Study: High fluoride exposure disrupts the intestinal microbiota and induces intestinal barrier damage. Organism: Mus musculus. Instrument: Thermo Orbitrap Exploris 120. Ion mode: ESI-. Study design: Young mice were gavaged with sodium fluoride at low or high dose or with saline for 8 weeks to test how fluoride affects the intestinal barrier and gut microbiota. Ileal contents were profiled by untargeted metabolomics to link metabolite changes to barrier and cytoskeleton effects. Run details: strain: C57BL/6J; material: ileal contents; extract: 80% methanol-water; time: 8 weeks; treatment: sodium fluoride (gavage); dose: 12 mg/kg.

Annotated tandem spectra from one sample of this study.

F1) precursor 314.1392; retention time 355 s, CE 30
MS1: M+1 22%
100.933	36
101.933	21
116.928	18
149.097	54	C10H13O-
152.035	157	C7H6NO3-
267.269	43
268.144	10
268.272	15
270.793	19
314.139	999	C18H20NO4- precursor
Identity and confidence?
Ion C18H20NO4-, likely [M-H]- of C18H21NO4; structure open. Estimated probability 0.91.
Chance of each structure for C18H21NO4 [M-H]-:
- 0.12 Cc1cc([N+](=O)[O-])cc(Cc2cc(C(C)(C)C)ccc2O)c1O (in silico)
- 0.88 none of these

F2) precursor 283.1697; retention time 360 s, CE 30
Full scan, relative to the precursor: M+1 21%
107.050	211	C7H7O-
163.112	256	C11H15O-
283.170	999	C19H23O2- precursor
What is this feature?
Ion C19H23O2-, likely [M-H]- of C19H24O2; structure open. Class: Benzene and substituted derivatives. Estimated probability 0.99.
Chance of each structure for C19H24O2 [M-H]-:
- 0.47 Cc1ccc(O)c(Cc2cc(C)cc(C(C)(C)C)c2O)c1
- 0.53 none of these

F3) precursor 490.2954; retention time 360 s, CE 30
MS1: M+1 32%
58.030	29
74.025	60	C2H4NO2-
107.017	27
116.928	49
163.040	47	C9H7O3-
178.087	58	C10H12NO2-
180.066	999	C9H10NO3-
384.253	71	C24H34NO3-
446.305	96	C30H40NO2- (loss of CO2)
490.293	279	C31H40NO4- precursor
Best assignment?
Ion C31H40NO4-, likely [M-H]- of C31H41NO4; structure open. Class: Carboxylic acids and derivatives. Estimated probability 0.98.

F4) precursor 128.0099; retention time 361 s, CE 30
41.998	492	CNO- (loss of C2H2N2O2)
84.939	222
85.004	136	C2HN2O2- (loss of HNCO)
85.029	16
128.010	999	C3H2N3O3- precursor
Best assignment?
Ion formula C3H2N3O3-; adduct and structure open. Estimated probability 1.00.

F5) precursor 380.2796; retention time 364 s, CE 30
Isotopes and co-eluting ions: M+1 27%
72.045	22
74.025	502	C2H4NO2-
118.051	30
292.263	186	C19H34NO- (loss of C3H4O3)
318.242	373
318.281	34
336.253	999	C20H34NO3- (loss of C2H4O)
337.257	22
342.262	27
380.279	83	C22H38NO4- precursor
Identity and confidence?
Ion formula C22H38NO4-; adduct and structure open. Class: Carboxylic acids and derivatives. Possibly formed in the source. Estimated probability 1.00.

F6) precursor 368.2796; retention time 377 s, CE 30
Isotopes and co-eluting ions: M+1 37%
60.993	31
74.025	311	C2H4NO2-
104.035	207	C3H6NO3-
227.286	29
263.237	99	C18H31O-
294.278	203
306.279	351	C20H36NO- (loss of CH2O3)
320.259	348	C20H34NO2- (loss of CH4O2)
338.269	999	C20H36NO3- (loss of CH2O)
368.279	475	C21H38NO4- precursor
Annotation?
Ion C21H38NO4-, likely [M-H]- of C21H39NO4; structure open. Class: Carboxylic acids and derivatives. Estimated probability 1.00.

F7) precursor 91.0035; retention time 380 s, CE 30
44.998	999	CHO2- (loss of CH2O2)
Annotation?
Ion formula C2H3O4-; adduct and structure open. Estimated probability 0.92.

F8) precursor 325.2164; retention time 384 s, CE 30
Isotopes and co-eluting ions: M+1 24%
107.050	30	C7H7O-
149.097	73	C10H13O-
163.113	73	C11H15O-
205.160	32	C14H21O-
325.217	999	C22H29O2- precursor
What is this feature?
Ion C22H29O2-, likely [M-H]- of C22H30O2; structure open. Class: Benzene and substituted derivatives. Estimated probability 1.00.
Chance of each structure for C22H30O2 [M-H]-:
- 0.15 Cc1cc(Cc2cc(C)cc(C(C)(C)C)c2O)c(O)c(C(C)C)c1
- 0.06 2,4-ditert-butyl-6-[(2-hydroxy-5-methylphenyl)methyl]phenol, Cc1ccc(O)c(Cc2cc(C(C)(C)C)cc(C(C)(C)C)c2O)c1
- 0.03 2,6-ditert-butyl-4-[(2-hydroxy-5-methylphenyl)methyl]phenol, Cc1ccc(O)c(Cc2cc(C(C)(C)C)c(O)c(C(C)(C)C)c2)c1
- 0.76 none of these
